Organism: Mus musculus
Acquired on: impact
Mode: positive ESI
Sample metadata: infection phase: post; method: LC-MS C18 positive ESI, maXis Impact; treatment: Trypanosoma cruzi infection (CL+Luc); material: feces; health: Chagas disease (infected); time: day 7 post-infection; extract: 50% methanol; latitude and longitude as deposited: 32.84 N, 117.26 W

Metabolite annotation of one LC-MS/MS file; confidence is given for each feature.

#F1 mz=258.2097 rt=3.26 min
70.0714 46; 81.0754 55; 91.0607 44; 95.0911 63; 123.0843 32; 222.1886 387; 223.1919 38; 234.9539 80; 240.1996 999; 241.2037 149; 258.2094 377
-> Likely formula C14H27NO3 ([M+H]+, ion C14H28NO3+). (p = 0.92).
Chance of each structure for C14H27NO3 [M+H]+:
- CC1NC(CCCCCCCC(=O)O)CCC1O: 0.12
- not listed: 0.88
Fragment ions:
- 258.2094 = C14H28NO3+ (precursor)
- 240.1996 = C14H26NO2+
- 222.1886 = C14H24NO+

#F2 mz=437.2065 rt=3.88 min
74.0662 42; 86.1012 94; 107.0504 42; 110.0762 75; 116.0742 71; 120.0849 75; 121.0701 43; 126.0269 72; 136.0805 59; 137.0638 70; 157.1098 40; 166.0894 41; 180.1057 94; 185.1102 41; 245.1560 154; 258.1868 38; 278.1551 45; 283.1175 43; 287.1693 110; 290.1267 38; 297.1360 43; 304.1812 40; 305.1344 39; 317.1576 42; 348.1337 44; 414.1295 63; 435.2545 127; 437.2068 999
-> Likely formula C23H30N2O5 ([M+Na]+, ion C23H30N2NaO5+). Class: Phenols. This ion alone may not settle the call. (p = 0.91).
Fragment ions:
- 437.2068 = C23H30N2NaO5+ (precursor)
- 317.1576 = C22H21O2+
- 245.1560 = C16H21O2+
- 107.0504 = C7H7O+

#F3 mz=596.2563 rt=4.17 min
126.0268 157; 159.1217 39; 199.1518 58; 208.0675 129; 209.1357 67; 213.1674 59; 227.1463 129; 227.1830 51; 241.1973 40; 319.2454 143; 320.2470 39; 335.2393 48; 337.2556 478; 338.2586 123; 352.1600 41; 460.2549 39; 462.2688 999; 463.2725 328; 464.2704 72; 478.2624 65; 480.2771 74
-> The ion is C26H46NO10S2+. Class: Steroids and steroid derivatives. (p = 0.97).
Fragment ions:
- 213.1674 = C13H25S+
- 199.1518 = C12H23S+

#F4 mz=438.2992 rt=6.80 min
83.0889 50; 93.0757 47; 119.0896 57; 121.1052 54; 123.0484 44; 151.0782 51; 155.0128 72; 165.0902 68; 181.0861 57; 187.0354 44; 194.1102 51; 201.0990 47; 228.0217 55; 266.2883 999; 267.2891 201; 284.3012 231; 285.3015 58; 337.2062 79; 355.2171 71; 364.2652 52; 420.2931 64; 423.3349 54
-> Likely formula C21H44NO6P ([M+H]+, ion C21H45NO6P+). Class: Glycerophospholipids. (p = 0.93).
Fragment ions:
- 420.2931 = C21H43NO5P+
- 364.2652 = C18H39NO4P+
- 266.2883 = C18H36N+
- 181.0861 = C10H13O3+
